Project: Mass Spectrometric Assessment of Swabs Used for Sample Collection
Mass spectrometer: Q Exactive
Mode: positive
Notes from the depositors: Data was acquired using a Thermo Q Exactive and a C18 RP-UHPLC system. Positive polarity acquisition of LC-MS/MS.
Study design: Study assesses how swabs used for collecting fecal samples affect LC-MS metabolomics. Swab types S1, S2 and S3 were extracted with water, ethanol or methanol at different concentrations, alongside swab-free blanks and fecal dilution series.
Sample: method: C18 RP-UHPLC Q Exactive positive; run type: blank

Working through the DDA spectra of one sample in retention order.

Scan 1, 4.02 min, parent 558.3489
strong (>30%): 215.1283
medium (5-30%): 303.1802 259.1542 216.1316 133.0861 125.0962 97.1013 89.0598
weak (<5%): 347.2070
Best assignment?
C25H52NO12+; most likely C25H48O12 as [M+NH4]+. No structure assigned.
Possible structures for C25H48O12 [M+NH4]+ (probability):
  O=C(O)CCCCCCCC(=O)OCCOCCOCCOCCOCCOCCOCCOCCO (in silico) (13%)
  O=C(CCCCCCCC(=O)OCCOCCOCCOCCO)OCCOCCOCCOCCO (in silico) (9%)
  not listed (78%)
Annotated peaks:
  89.0598 = C4H9O2+
  97.1013 = C7H13+
  125.0962 = C8H13O+
  215.1283 = C11H19O4+
  259.1542 = C13H23O5+
  303.1802 = C15H27O6+

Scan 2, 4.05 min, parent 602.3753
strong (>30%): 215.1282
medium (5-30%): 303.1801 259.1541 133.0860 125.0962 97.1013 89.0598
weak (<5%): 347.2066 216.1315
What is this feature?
C27H56NO13+; most likely C27H52O13 as [M+NH4]+. No structure assigned.
Possible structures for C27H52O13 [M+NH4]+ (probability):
  O=C(O)CCCCCCCC(=O)OCCOCCOCCOCCOCCOCCOCCOCCOCCO (in silico) (15%)
  O=C(CCCCCCCC(=O)OCCOCCOCCOCCOCCO)OCCOCCOCCOCCO (in silico) (7%)
  not listed (78%)
Annotated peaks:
  89.0598 = C4H9O2+
  97.1013 = C7H13+
  125.0962 = C8H13O+
  215.1282 = C11H19O4+
  259.1541 = C13H23O5+
  303.1801 = C15H27O6+

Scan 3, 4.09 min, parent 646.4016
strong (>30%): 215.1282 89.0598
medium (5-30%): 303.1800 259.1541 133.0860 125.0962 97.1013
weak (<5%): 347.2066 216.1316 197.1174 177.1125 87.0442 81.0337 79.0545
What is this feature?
C29H60NO14+; most likely C29H56O14 as [M+NH4]+. No structure assigned.
Possible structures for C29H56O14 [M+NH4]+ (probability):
  O=C(O)CCCCCCCC(=O)OCCOCCOCCOCCOCCOCCOCCOCCOCCOCCO (in silico) (16%)
  not listed (84%)
Annotated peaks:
  89.0598 = C4H9O2+
  97.1013 = C7H13+
  125.0962 = C8H13O+
  215.1282 = C11H19O4+
  259.1541 = C13H23O5+
  303.1800 = C15H27O6+

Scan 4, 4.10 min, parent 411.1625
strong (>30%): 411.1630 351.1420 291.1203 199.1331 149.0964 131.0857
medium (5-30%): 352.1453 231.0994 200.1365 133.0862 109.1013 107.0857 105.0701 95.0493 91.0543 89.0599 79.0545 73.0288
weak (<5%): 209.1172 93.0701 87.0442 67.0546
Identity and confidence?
C18H28NaO9+; most likely C18H28O9 as [M+Na]+. No structure assigned.
Possible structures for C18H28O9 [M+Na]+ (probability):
  CC(=O)OCC(OC(C)=O)C1(C)CCC(C(C)(COC(C)=O)OC(C)=O)O1 (9%)
  CC(=O)OCC(C)C(OC(C)=O)C1OC(OC(C)=O)CC(OC(C)=O)C1C (3%)
  not listed (88%)
Annotated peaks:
  67.0546 = C5H7+
  73.0288 = C3H5O2+
  79.0545 = C6H7+
  87.0442 = C4H7O2+
  89.0599 = C4H9O2+
  91.0543 = C7H7+
  93.0701 = C7H9+
  95.0493 = C6H7O+
  105.0701 = C8H9+
  107.0857 = C8H11+
  109.1013 = C8H13+
  131.0857 = C10H11+
  149.0964 = C10H13O+
  199.1331 = C11H19O3+
  231.0994 = C12H16NaO3+
  291.1203 = C14H20NaO5+
  351.1420 = C16H24NaO7+
  411.1630 = C18H28NaO9+ precursor

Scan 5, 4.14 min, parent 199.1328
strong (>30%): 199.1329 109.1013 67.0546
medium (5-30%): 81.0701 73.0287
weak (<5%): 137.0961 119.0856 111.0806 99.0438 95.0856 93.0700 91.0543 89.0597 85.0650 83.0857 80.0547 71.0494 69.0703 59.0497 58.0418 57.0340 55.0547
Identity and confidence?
Ion formula C11H19O3+; adduct and structure open.
Annotated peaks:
  55.0547 = C4H7+
  57.0340 = C3H5O+
  59.0497 = C3H7O+
  67.0546 = C5H7+
  71.0494 = C4H7O+
  73.0287 = C3H5O2+
  81.0701 = C6H9+
  83.0857 = C6H11+
  85.0650 = C5H9O+
  91.0543 = C7H7+
  93.0700 = C7H9+
  95.0856 = C7H11+
  99.0438 = C5H7O2+
  109.1013 = C8H13+
  111.0806 = C7H11O+
  119.0856 = C9H11+
  137.0961 = C9H13O+
  199.1329 = C11H19O3+ precursor

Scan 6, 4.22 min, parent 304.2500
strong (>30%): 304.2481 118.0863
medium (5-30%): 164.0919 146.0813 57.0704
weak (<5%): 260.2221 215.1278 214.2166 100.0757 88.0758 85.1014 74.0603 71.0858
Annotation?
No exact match. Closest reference: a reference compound, CCCCCCCCC(C)NC(C(=O)O)C(C)O ([M+H]+ 260.2220), shifted by +44.0262 (+C2H4O). (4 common, 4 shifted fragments) So [M+H]+ of C16H33NO4. Treat the relationship as a lead only.
Annotated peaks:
  57.0704 = C4H9+
  71.0858 = C5H11+
  74.0603 = C3H8NO+
  85.1014 = C6H13+
  100.0757 = C5H10NO+
  118.0863 = C5H12NO2+
  146.0813 = C6H12NO3+
  164.0919 = C6H14NO4+
  214.2166 = C13H28NO+
  260.2221 = C14H30NO3+
  304.2481 = C16H34NO4+ precursor

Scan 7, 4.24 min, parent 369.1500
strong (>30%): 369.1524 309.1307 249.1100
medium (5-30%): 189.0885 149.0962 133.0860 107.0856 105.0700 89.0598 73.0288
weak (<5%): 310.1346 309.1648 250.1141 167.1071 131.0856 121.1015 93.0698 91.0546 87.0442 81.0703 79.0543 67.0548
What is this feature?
C16H26NaO8+; most likely C16H26O8 as [M+Na]+. No structure assigned.
Annotated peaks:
  67.0548 = C5H7+
  73.0288 = C3H5O2+
  79.0543 = C6H7+
  81.0703 = C6H9+
  87.0442 = C4H7O2+
  89.0598 = C4H9O2+
  93.0698 = C7H9+
  105.0700 = C8H9+
  107.0856 = C8H11+
  121.1015 = C9H13+
  131.0856 = C10H11+
  149.0962 = C10H13O+
  167.1071 = C10H15O2+
  189.0885 = C10H14NaO2+
  249.1100 = C12H18NaO4+
  309.1307 = C14H22NaO6+
  369.1524 = C16H26NaO8+ precursor

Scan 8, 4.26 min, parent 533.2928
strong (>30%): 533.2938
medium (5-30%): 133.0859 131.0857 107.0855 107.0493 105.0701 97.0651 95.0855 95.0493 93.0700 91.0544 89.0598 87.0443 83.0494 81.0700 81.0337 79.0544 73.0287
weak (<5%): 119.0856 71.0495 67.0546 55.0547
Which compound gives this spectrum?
Best formula C26H44O11 as [M+H]+; not identified further.
Annotated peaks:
  55.0547 = C4H7+
  67.0546 = C5H7+
  71.0495 = C4H7O+
  73.0287 = C3H5O2+
  79.0544 = C6H7+
  81.0337 = C5H5O+
  81.0700 = C6H9+
  83.0494 = C5H7O+
  87.0443 = C4H7O2+
  89.0598 = C4H9O2+
  91.0544 = C7H7+
  93.0700 = C7H9+
  95.0493 = C6H7O+
  95.0855 = C7H11+
  97.0651 = C6H9O+
  105.0701 = C8H9+
  107.0493 = C7H7O+
  107.0855 = C8H11+
  119.0856 = C9H11+
  131.0857 = C10H11+
  533.2938 = C26H45O11+ precursor

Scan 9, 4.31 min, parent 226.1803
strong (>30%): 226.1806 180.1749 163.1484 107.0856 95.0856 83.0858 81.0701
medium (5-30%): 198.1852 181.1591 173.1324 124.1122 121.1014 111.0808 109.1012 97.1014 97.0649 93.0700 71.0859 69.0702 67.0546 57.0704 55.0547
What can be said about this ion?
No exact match. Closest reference: FA 13:1;O2 ([M+H-H2O]+ 227.1642), shifted by -0.9840 (+HN -O). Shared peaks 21, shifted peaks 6. Ion formula C13H24NO2+. Reads as O replaced by NH (such as acid to amide). The formula is firmer than the structure.
Annotated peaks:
  55.0547 = C4H7+
  57.0704 = C4H9+
  67.0546 = C5H7+
  69.0702 = C5H9+
  71.0859 = C5H11+
  81.0701 = C6H9+
  83.0858 = C6H11+
  93.0700 = C7H9+
  95.0856 = C7H11+
  97.0649 = C6H9O+
  97.1014 = C7H13+
  107.0856 = C8H11+
  109.1012 = C8H13+
  111.0808 = C7H11O+
  121.1014 = C9H13+
  124.1122 = C8H14N+
  163.1484 = C12H19+
  180.1749 = C12H22N+
  181.1591 = C12H21O+
  226.1806 = C13H24NO2+ precursor

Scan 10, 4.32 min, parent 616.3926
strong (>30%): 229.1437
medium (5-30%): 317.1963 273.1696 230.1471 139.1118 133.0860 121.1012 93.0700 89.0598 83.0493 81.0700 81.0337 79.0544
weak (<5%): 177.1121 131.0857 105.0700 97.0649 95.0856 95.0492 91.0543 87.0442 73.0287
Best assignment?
C28H58NO13+; most likely C28H54O13 as [M+NH4]+. No structure assigned.
Possible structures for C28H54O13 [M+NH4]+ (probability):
  O=C(CCCCCCCCC(=O)OCCOCCOCCOCCOCCO)OCCOCCOCCOCCO (in silico) (9%)
  O=C(O)CCCCCCCCC(=O)OCCOCCOCCOCCOCCOCCOCCOCCOCCO (in silico) (7%)
  not listed (84%)
Annotated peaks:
  79.0544 = C6H7+
  81.0337 = C5H5O+
  81.0700 = C6H9+
  83.0493 = C5H7O+
  89.0598 = C4H9O2+
  93.0700 = C7H9+
  95.0492 = C6H7O+
  95.0856 = C7H11+
  97.0649 = C6H9O+
  105.0700 = C8H9+
  121.1012 = C9H13+
  139.1118 = C9H15O+
  229.1437 = C12H21O4+
  273.1696 = C14H25O5+
  317.1963 = C16H29O6+

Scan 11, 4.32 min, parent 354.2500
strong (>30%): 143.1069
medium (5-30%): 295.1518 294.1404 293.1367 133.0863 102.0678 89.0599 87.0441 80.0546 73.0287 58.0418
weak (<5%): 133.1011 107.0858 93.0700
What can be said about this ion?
C16H36NO7+; most likely C16H32O7 as [M+NH4]+. No structure assigned.
Annotated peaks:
  73.0287 = C3H5O2+
  87.0441 = C4H7O2+
  89.0599 = C4H9O2+
  93.0700 = C7H9+
  143.1069 = C8H15O2+

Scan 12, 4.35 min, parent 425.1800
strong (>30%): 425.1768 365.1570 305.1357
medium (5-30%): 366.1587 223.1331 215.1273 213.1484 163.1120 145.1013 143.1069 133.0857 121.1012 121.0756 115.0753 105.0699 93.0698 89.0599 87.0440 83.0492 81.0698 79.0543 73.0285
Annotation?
C19H30NaO9+; most likely C19H30O9 as [M+Na]+. No structure assigned.
Annotated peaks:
  73.0285 = C3H5O2+
  79.0543 = C6H7+
  81.0698 = C6H9+
  83.0492 = C5H7O+
  87.0440 = C4H7O2+
  89.0599 = C4H9O2+
  93.0698 = C7H9+
  105.0699 = C8H9+
  115.0753 = C6H11O2+
  121.1012 = C9H13+
  143.1069 = C8H15O2+
  145.1013 = C11H13+
  163.1120 = C11H15O+
  213.1484 = C12H21O3+
  215.1273 = C11H19O4+
  223.1331 = C13H19O3+
  305.1357 = C15H22NaO5+
  365.1570 = C17H26NaO7+
  425.1768 = C19H30NaO9+ precursor

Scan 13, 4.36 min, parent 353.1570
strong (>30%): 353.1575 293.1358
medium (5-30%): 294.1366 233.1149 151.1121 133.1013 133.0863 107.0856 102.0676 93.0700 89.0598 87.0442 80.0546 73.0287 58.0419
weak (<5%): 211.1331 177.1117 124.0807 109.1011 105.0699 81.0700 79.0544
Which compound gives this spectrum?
C16H26NaO7+; most likely C16H26O7 as [M+Na]+. No structure assigned.
Annotated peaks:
  73.0287 = C3H5O2+
  81.0700 = C6H9+
  87.0442 = C4H7O2+
  89.0598 = C4H9O2+
  93.0700 = C7H9+
  105.0699 = C8H9+
  107.0856 = C8H11+
  151.1121 = C10H15O+
  233.1149 = C12H18NaO3+
  293.1358 = C14H22NaO5+
  353.1575 = C16H26NaO7+ precursor

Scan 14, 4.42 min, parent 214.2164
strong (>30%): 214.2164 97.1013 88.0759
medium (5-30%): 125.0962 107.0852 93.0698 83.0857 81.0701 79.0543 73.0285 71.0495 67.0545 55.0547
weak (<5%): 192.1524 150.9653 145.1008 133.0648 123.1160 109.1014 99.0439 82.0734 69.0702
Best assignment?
Ion formula C13H28NO+; adduct and structure open.
Annotated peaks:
  55.0547 = C4H7+
  67.0545 = C5H7+
  69.0702 = C5H9+
  71.0495 = C4H7O+
  79.0543 = C6H7+
  81.0701 = C6H9+
  83.0857 = C6H11+
  88.0759 = C4H10NO+
  93.0698 = C7H9+
  97.1013 = C7H13+
  107.0852 = C8H11+
  214.2164 = C13H28NO+ precursor

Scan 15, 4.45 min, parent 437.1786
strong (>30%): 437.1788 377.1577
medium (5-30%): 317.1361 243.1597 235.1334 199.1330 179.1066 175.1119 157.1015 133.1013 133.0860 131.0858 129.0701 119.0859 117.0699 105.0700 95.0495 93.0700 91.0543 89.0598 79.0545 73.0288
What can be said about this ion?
C20H30NaO9+; most likely C20H30O9 as [M+Na]+. No structure assigned.
Annotated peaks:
  73.0288 = C3H5O2+
  79.0545 = C6H7+
  89.0598 = C4H9O2+
  91.0543 = C7H7+
  93.0700 = C7H9+
  95.0495 = C6H7O+
  105.0700 = C8H9+
  117.0699 = C9H9+
  119.0859 = C9H11+
  129.0701 = C10H9+
  131.0858 = C10H11+
  157.1015 = C12H13+
  175.1119 = C12H15O+
  179.1066 = C11H15O2+
  199.1330 = C11H19O3+
  235.1334 = C14H19O3+
  243.1597 = C13H23O4+
  317.1361 = C16H22NaO5+
  377.1577 = C18H26NaO7+
  437.1788 = C20H30NaO9+ precursor

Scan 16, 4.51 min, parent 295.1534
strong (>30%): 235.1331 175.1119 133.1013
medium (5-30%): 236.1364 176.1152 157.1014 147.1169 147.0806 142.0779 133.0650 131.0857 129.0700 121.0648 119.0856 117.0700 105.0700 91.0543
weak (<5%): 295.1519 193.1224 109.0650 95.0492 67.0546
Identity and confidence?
C16H23O5+; most likely C16H22O5 as [M+H]+. No structure assigned.
Annotated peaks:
  67.0546 = C5H7+
  91.0543 = C7H7+
  105.0700 = C8H9+
  117.0700 = C9H9+
  119.0856 = C9H11+
  121.0648 = C8H9O+
  129.0700 = C10H9+
  131.0857 = C10H11+
  133.0650 = C9H9O+
  142.0779 = C11H10+•
  147.0806 = C10H11O+
  147.1169 = C11H15+
  157.1014 = C12H13+
  175.1119 = C12H15O+
  235.1331 = C14H19O3+
  295.1519 = C16H23O5+ precursor

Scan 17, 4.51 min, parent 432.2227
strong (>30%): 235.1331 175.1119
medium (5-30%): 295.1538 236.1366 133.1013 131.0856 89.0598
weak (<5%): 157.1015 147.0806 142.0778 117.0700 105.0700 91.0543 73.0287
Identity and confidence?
C20H34NO9+; most likely C20H30O9 as [M+NH4]+. No structure assigned. Class: Carboxylic acids and derivatives.
Annotated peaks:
  73.0287 = C3H5O2+
  89.0598 = C4H9O2+
  117.0700 = C9H9+
  131.0856 = C10H11+
  175.1119 = C12H15O+
  235.1331 = C14H19O3+
  295.1538 = C16H23O5+

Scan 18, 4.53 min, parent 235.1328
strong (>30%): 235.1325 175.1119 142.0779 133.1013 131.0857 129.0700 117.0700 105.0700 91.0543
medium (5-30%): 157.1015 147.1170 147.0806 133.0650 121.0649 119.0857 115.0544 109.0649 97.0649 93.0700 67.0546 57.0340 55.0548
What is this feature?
Ion formula C14H19O3+; adduct and structure open. Possibly an in-source product of 16.
Annotated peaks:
  55.0548 = C4H7+
  57.0340 = C3H5O+
  67.0546 = C5H7+
  91.0543 = C7H7+
  93.0700 = C7H9+
  97.0649 = C6H9O+
  105.0700 = C8H9+
  109.0649 = C7H9O+
  115.0544 = C9H7+
  117.0700 = C9H9+
  119.0857 = C9H11+
  121.0649 = C8H9O+
  129.0700 = C10H9+
  131.0857 = C10H11+
  133.0650 = C9H9O+
  142.0779 = C11H10+•
  147.0806 = C10H11O+
  147.1170 = C11H15+
  157.1015 = C12H13+
  175.1119 = C12H15O+
  235.1325 = C14H19O3+ precursor

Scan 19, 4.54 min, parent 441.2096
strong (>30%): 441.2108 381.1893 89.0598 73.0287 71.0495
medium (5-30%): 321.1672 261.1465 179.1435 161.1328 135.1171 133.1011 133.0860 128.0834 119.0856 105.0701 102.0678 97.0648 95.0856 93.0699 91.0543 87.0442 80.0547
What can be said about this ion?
C20H34NaO9+; most likely C20H34O9 as [M+Na]+. No structure assigned.
Annotated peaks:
  71.0495 = C4H7O+
  73.0287 = C3H5O2+
  87.0442 = C4H7O2+
  89.0598 = C4H9O2+
  91.0543 = C7H7+
  93.0699 = C7H9+
  95.0856 = C7H11+
  97.0648 = C6H9O+
  105.0701 = C8H9+
  119.0856 = C9H11+
  135.1171 = C10H15+
  161.1328 = C12H17+
  179.1435 = C12H19O+
  261.1465 = C14H22NaO3+
  321.1672 = C16H26NaO5+
  381.1893 = C18H30NaO7+
  441.2108 = C20H34NaO9+ precursor

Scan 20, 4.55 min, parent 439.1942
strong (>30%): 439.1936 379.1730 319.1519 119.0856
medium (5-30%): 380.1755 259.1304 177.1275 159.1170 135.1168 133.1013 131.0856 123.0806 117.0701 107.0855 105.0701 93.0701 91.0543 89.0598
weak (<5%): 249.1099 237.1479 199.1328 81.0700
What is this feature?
C20H32NaO9+; most likely C20H32O9 as [M+Na]+. No structure assigned. Class: Carboxylic acids and derivatives.
Annotated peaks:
  81.0700 = C6H9+
  89.0598 = C4H9O2+
  91.0543 = C7H7+
  93.0701 = C7H9+
  105.0701 = C8H9+
  107.0855 = C8H11+
  117.0701 = C9H9+
  119.0856 = C9H11+
  123.0806 = C8H11O+
  131.0856 = C10H11+
  135.1168 = C10H15+
  159.1170 = C12H15+
  177.1275 = C12H17O+
  199.1328 = C11H19O3+
  249.1099 = C12H18NaO4+
  259.1304 = C14H20NaO3+
  319.1519 = C16H24NaO5+
  379.1730 = C18H28NaO7+
  439.1936 = C20H32NaO9+ precursor

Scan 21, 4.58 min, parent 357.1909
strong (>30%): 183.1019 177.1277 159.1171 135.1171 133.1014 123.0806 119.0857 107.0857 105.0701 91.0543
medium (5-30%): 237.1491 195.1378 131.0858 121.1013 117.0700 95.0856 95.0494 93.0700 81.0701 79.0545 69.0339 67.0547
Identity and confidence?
Ion formula C18H29O7+; adduct and structure open.
Annotated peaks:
  67.0547 = C5H7+
  69.0339 = C4H5O+
  79.0545 = C6H7+
  81.0701 = C6H9+
  91.0543 = C7H7+
  93.0700 = C7H9+
  95.0494 = C6H7O+
  95.0856 = C7H11+
  105.0701 = C8H9+
  107.0857 = C8H11+
  117.0700 = C9H9+
  119.0857 = C9H11+
  121.1013 = C9H13+
  123.0806 = C8H11O+
  131.0858 = C10H11+
  135.1171 = C10H15+
  159.1171 = C12H15+
  177.1277 = C12H17O+
  183.1019 = C10H15O3+
  195.1378 = C12H19O2+
  237.1491 = C14H21O3+

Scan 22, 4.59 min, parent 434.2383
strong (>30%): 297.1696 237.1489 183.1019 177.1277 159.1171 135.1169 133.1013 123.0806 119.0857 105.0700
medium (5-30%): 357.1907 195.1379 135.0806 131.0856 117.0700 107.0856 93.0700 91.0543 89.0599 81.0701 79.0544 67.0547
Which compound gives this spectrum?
C20H36NO9+; most likely C20H32O9 as [M+NH4]+. No structure assigned. Class: Carboxylic acids and derivatives.
Annotated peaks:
  67.0547 = C5H7+
  79.0544 = C6H7+
  81.0701 = C6H9+
  89.0599 = C4H9O2+
  91.0543 = C7H7+
  93.0700 = C7H9+
  105.0700 = C8H9+
  107.0856 = C8H11+
  117.0700 = C9H9+
  119.0857 = C9H11+
  123.0806 = C8H11O+
  131.0856 = C10H11+
  135.0806 = C9H11O+
  135.1169 = C10H15+
  159.1171 = C12H15+
  177.1277 = C12H17O+
  183.1019 = C10H15O3+
  195.1379 = C12H19O2+
  237.1489 = C14H21O3+
  297.1696 = C16H25O5+
  357.1907 = C18H29O7+

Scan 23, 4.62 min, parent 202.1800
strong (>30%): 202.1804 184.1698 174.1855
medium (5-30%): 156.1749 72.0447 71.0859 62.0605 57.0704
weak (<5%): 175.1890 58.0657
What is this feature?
C11H24NO2+; most likely C11H23NO2 as [M+H]+. No structure assigned. Class: Carboxylic acids and derivatives.
Possible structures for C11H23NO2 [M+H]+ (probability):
  CCCCCCCCN(C=O)CCO (in silico) (19%)
  not listed (81%)
Annotated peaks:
  57.0704 = C4H9+
  62.0605 = C2H8NO+
  71.0859 = C5H11+
  72.0447 = C3H6NO+
  156.1749 = C10H22N+
  174.1855 = C10H24NO+
  184.1698 = C11H22NO+
  202.1804 = C11H24NO2+ precursor

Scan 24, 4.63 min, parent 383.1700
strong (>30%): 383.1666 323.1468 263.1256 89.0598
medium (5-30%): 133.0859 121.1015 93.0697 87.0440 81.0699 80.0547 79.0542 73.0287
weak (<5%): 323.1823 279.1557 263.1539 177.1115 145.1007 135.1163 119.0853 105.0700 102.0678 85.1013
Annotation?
C17H28NaO8+; most likely C17H28O8 as [M+Na]+. No structure assigned.
Annotated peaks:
  73.0287 = C3H5O2+
  79.0542 = C6H7+
  81.0699 = C6H9+
  85.1013 = C6H13+
  87.0440 = C4H7O2+
  89.0598 = C4H9O2+
  93.0697 = C7H9+
  105.0700 = C8H9+
  119.0853 = C9H11+
  121.1015 = C9H13+
  135.1163 = C10H15+
  145.1007 = C11H13+
  263.1256 = C13H20NaO4+
  279.1557 = C14H24NaO4+
  323.1468 = C15H24NaO6+
  383.1666 = C17H28NaO8+ precursor

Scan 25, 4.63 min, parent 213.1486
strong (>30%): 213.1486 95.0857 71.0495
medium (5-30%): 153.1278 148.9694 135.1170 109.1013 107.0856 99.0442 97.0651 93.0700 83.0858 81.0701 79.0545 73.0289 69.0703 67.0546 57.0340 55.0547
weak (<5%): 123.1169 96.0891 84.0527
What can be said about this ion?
Ion formula C12H21O3+; adduct and structure open.
Annotated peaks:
  55.0547 = C4H7+
  57.0340 = C3H5O+
  67.0546 = C5H7+
  69.0703 = C5H9+
  71.0495 = C4H7O+
  73.0289 = C3H5O2+
  79.0545 = C6H7+
  81.0701 = C6H9+
  83.0858 = C6H11+
  93.0700 = C7H9+
  95.0857 = C7H11+
  97.0651 = C6H9O+
  99.0442 = C5H7O2+
  107.0856 = C8H11+
  109.1013 = C8H13+
  123.1169 = C9H15+
  135.1170 = C10H15+
  153.1278 = C10H17O+
  213.1486 = C12H21O3+ precursor
